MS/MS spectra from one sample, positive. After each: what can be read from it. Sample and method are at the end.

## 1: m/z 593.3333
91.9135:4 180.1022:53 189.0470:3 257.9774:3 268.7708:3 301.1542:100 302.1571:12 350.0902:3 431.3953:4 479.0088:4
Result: Main product ions: 301.1542 C17H21N2O3+, 180.1022 C10H14NO2+. Likely formula C33H44N4O6 ([M+H]+, ion C33H45N4O6+). Class: Tetrapyrroles and derivatives. Eluted at 6.6 min.
Candidates for C33H44N4O6 [M+H]+, with the chance of each: Urobilinogen, CCC1=C(C)C(Cc2[nH]c(Cc3[nH]c(CC4NC(=O)C(C)=C4CC)c(C)c3CCC(=O)O)c(CCC(=O)O)c2C)NC1=O: 45%; something else: 55%

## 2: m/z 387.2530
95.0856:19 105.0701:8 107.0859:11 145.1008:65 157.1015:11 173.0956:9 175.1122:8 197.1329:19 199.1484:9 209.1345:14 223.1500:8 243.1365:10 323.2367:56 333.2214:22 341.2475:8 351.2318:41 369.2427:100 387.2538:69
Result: Fragment formulas: 369.2427 C24H33O3+, 323.2367 C23H31O+, 145.1008 C11H13+. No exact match. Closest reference: Dehydrocholic acid, CC(CCC(=O)O)C1CCC2C3C(=O)CC4CC(=O)CCC4(C)C3CC(=O)C12C ([M+H-H2O]+ 385.2373), shifted by +2.0157 (+H2). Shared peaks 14, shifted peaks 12. That gives C24H35O4+. Treat the relationship as a lead only. Eluted at 4.2 min.

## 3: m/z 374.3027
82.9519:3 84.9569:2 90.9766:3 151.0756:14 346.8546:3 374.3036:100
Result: Composition C22H41NNaO2+; not identified further. Another ion of the same compound would help confirm this. Eluted at 7.5 min.

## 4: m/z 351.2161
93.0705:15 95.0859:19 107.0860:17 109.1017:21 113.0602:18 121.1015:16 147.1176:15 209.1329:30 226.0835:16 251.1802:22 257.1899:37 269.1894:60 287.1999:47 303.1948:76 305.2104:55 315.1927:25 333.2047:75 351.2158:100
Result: Fragments: 305.2104 C19H29O3+, 303.1948 C19H27O3+, 287.1999 C19H27O2+, 269.1894 C19H25O+, 257.1899 C18H25O+, 251.1802 C19H23+. Likely formula C20H30O5 ([M+H]+, ion C20H31O5+). Class: Prenol lipids. Eluted at 4.1 min.
Candidates for C20H30O5 [M+H]+, with the chance of each: CC1C2=CC(=O)OC2(O)CC2C1C(O)CC1C(C)(CO)CCCC21C: 7%; CC1(O)CC23CC(=O)C4C(CO)(C(=O)O)CCCC4(C)C2CCC1C3: 3%; something else: 90%

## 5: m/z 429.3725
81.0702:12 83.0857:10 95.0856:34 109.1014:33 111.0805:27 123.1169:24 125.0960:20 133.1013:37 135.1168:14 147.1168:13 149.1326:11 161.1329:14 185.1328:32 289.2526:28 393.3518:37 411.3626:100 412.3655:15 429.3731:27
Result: Fragment formulas: 411.3626 C29H47O+, 393.3518 C29H45+, 133.1013 C10H13+. Likely formula C29H48O2 ([M+H]+, ion C29H49O2+). Class: Steroids and steroid derivatives. Eluted at 7.7 min.

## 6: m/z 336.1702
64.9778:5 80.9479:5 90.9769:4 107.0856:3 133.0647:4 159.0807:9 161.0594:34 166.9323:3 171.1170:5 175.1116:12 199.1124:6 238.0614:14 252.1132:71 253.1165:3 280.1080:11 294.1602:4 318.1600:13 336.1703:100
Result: Peaks explained: 318.1600 C20H20N3O+, 252.1132 C15H14N3O+, 238.0614 C13H8N3O2+, 161.0594 C10H9O2+. Best ion formula, uncertain: C20H22N3O2+. Eluted at 6.4 min.
Candidates for C20H21N3O2 [M+H]+, with the chance of each: C=C(C)C(=O)c1cc(-n2nc3ccccc3n2)c(O)c(C(C)(C)C)c1: 11%; something else: 89%

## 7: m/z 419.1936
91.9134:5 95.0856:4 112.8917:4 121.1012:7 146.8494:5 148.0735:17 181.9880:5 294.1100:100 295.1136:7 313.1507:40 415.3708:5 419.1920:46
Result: Composition C23H28N2NaO4+; not identified further. Another ion of the same compound would help confirm this. Eluted at 4.5 min.

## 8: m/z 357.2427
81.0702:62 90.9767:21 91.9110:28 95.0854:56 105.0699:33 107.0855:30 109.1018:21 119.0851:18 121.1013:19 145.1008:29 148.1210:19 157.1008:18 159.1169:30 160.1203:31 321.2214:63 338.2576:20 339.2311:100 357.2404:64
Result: Fragments: 339.2311 C23H31O2+, 321.2214 C23H29O+, 159.1169 C12H15+, 105.0699 C8H9+, 95.0854 C7H11+, 81.0702 C6H9+. Composition C23H33O3+; not identified further. Class: Steroids and steroid derivatives. Eluted at 4.3 min.

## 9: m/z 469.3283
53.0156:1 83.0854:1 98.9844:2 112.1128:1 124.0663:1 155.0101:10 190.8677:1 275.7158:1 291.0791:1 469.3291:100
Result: Composition C28H46NaO4+; not identified further. Another ion of the same compound would help confirm this. Eluted at 6.8 min.

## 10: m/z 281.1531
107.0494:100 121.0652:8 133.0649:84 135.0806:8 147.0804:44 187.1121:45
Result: Fragments: 187.1121 C13H15O+, 147.0804 C10H11O+, 133.0649 C9H9O+, 107.0494 C7H7O+. Composition C19H21O2+; not identified further. Eluted at 3.7 min.

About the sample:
Source: Rattus norvegicus
Acquired on: Q Exactive
Study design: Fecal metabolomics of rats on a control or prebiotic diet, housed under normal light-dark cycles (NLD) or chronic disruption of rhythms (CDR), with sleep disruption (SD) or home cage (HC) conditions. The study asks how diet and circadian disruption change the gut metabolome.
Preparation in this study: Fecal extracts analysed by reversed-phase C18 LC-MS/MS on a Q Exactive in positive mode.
Sample: setting: normal light-dark cycle; material: feces; treatment: prebiotic diet
Title: ONR Primary - Rat - fecal
Repository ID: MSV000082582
